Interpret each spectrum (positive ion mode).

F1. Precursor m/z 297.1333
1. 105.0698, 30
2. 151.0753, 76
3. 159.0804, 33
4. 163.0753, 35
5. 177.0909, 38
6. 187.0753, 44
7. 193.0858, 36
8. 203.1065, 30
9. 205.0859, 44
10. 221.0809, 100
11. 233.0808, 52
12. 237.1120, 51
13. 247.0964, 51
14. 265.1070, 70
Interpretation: Fragments: 221.0809 C12H13O4+, 151.0753 C9H11O2+. C15H21O6+; most likely C15H20O6 as [M+H]+. No structure assigned. Eluted at 7.5 min.

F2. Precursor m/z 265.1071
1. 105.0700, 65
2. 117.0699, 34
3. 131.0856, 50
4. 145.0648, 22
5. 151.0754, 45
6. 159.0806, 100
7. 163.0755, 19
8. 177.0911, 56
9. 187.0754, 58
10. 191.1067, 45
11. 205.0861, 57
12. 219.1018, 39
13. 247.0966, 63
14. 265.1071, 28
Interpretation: Main product ions: 247.0966 C14H15O4+, 205.0861 C12H13O3+, 187.0754 C12H11O2+, 177.0911 C11H13O2+, 159.0806 C11H11O+, 105.0700 C8H9+. The ion is C14H17O5+. Eluted at 7.4 min.

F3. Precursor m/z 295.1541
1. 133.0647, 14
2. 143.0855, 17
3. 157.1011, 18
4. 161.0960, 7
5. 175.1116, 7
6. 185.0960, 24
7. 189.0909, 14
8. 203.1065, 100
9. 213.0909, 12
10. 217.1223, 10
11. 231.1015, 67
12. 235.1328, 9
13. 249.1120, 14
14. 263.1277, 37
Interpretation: The ion is C16H23O5+. Eluted at 7.4 min.

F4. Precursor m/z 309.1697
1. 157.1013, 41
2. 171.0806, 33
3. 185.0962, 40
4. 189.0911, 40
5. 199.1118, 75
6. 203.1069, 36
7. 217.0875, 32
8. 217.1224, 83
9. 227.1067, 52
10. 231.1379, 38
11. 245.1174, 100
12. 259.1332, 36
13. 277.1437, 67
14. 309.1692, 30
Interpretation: The ion is C17H25O5+. Eluted at 7.5 min.

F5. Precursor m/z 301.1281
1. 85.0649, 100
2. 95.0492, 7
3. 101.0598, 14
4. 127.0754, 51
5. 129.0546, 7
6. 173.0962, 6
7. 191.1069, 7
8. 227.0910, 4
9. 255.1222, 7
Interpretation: The ion is C14H21O7+. This ion alone may not settle the call. Eluted at 7.4 min.

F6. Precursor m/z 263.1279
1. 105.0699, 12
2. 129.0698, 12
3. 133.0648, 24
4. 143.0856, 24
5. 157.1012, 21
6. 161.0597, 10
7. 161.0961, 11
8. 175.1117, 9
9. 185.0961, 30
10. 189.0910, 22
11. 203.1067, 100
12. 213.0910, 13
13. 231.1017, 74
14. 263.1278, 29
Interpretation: The ion is C15H19O4+. Eluted at 7.4 min.

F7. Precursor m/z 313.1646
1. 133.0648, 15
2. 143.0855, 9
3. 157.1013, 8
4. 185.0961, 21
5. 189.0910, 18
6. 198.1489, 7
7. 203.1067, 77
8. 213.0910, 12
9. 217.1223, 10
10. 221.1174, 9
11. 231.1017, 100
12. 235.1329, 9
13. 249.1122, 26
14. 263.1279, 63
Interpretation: Peaks explained: 263.1279 C15H19O4+, 249.1122 C14H17O4+, 231.1017 C14H15O3+, 203.1067 C13H15O2+. The ion is C16H25O6+. Eluted at 7.4 min.

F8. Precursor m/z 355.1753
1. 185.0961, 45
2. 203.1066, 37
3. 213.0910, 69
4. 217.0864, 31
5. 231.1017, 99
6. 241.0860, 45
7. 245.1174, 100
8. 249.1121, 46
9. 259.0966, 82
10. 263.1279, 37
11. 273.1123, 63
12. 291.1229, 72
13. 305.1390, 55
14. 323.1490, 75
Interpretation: C18H27O7+; most likely C18H26O7 as [M+H]+. No structure assigned. Eluted at 7.4 min.

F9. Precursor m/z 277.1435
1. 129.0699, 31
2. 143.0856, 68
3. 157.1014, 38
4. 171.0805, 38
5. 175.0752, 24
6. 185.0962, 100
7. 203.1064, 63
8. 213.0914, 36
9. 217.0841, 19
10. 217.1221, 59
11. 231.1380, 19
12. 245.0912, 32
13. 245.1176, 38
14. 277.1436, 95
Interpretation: The ion is C16H21O4+. Eluted at 7.4 min.

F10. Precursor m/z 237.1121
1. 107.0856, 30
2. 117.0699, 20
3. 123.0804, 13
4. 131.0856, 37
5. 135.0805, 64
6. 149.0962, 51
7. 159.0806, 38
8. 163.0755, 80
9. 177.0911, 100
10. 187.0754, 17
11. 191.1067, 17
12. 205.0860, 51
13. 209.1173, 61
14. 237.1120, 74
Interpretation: The ion is C13H17O4+. Eluted at 7.5 min.

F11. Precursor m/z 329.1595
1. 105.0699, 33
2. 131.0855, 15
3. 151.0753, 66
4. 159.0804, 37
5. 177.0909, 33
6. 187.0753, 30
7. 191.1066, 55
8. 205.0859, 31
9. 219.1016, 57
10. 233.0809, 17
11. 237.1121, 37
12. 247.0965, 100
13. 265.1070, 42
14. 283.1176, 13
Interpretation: Peaks explained: 247.0965 C14H15O4+, 151.0753 C9H11O2+. C16H25O7+; most likely C16H24O7 as [M+H]+. No structure assigned. Eluted at 7.4 min.

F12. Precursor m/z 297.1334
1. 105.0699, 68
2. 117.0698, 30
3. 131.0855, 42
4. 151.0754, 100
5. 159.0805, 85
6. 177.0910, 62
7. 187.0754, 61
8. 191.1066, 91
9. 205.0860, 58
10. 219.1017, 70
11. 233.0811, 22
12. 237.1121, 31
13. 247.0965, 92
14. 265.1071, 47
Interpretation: The ion is C15H21O6+. Eluted at 7.4 min.

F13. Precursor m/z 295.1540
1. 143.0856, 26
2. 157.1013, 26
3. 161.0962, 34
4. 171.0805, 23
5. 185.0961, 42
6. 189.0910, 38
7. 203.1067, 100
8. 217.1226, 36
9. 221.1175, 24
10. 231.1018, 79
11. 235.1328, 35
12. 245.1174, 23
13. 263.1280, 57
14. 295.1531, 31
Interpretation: Peaks explained: 231.1018 C14H15O3+, 203.1067 C13H15O2+. The ion is C16H23O5+. Eluted at 7.5 min.

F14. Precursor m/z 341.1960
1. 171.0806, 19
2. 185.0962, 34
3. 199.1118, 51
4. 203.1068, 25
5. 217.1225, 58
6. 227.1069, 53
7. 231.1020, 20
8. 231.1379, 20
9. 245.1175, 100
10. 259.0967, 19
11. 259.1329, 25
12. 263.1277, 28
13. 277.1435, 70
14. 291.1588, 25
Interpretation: C18H29O6+; most likely C18H28O6 as [M+H]+. No structure assigned. Eluted at 7.5 min.

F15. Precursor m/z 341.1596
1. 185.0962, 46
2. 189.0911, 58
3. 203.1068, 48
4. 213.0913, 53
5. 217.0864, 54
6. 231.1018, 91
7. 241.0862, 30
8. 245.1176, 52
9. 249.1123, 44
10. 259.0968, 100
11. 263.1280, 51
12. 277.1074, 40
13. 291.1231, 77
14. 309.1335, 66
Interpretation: Fragment formulas: 309.1335 C16H21O6+, 291.1231 C16H19O5+, 259.0968 C15H15O4+, 231.1018 C14H15O3+, 213.0913 C14H13O2+, 189.0911 C12H13O2+. The ion is C17H25O7+. Eluted at 7.5 min.

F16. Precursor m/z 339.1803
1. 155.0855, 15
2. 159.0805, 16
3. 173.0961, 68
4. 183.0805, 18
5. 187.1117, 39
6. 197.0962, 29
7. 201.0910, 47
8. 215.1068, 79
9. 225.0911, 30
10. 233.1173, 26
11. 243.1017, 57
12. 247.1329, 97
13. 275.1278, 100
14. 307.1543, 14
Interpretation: C18H27O6+; most likely C18H26O6 as [M+H]+. No structure assigned. Eluted at 7.5 min.

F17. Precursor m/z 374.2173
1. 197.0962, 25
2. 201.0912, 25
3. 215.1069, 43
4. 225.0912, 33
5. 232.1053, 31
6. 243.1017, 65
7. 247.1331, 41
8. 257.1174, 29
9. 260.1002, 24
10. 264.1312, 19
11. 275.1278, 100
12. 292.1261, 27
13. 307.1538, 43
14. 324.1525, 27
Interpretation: Assigned ions: 307.1538 C17H23O5+, 275.1278 C16H19O4+, 247.1331 C15H19O3+, 243.1017 C15H15O3+. C18H32NO7+; most likely C18H28O7 as [M+NH4]+. No structure assigned. Eluted at 7.5 min.

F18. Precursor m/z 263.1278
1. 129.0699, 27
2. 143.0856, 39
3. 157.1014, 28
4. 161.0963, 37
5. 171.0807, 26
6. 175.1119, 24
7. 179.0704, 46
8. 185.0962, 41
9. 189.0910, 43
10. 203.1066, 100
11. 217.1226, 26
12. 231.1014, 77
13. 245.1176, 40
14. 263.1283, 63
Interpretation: Assigned ions: 231.1014 C14H15O3+, 203.1066 C13H15O2+, 189.0910 C12H13O2+, 179.0704 C10H11O3+. The ion is C15H19O4+. Eluted at 7.5 min.

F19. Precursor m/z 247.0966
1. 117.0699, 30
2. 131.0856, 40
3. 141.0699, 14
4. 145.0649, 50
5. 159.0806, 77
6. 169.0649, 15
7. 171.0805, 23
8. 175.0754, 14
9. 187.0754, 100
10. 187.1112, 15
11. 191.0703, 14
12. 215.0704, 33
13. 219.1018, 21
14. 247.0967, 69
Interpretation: Fragments: 215.0704 C13H11O3+, 187.0754 C12H11O2+, 159.0806 C11H11O+, 145.0649 C10H9O+, 131.0856 C10H11+, 117.0699 C9H9+. The ion is C14H15O4+. Eluted at 7.3 min.

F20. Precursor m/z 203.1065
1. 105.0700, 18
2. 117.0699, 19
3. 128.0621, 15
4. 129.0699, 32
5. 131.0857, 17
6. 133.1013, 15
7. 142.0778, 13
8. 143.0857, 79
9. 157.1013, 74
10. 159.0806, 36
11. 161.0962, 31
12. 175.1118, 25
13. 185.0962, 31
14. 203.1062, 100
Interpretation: Peaks explained: 157.1013 C12H13+, 143.0857 C11H11+. The ion is C13H15O2+. Eluted at 7.4 min.

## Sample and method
Source given for the study: environmental samples
Mass spectrometer: Q Exactive
Preparation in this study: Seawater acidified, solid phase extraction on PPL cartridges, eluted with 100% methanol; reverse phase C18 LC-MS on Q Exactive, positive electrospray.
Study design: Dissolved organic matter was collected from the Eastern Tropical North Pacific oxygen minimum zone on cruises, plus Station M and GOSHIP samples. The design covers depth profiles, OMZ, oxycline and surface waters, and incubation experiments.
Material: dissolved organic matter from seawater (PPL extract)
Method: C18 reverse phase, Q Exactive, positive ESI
Extract: solid phase extraction (PPL), methanol
Title: Lab ETNP 2017 and 2018
Tags: DOM, marine metabolomes
MassIVE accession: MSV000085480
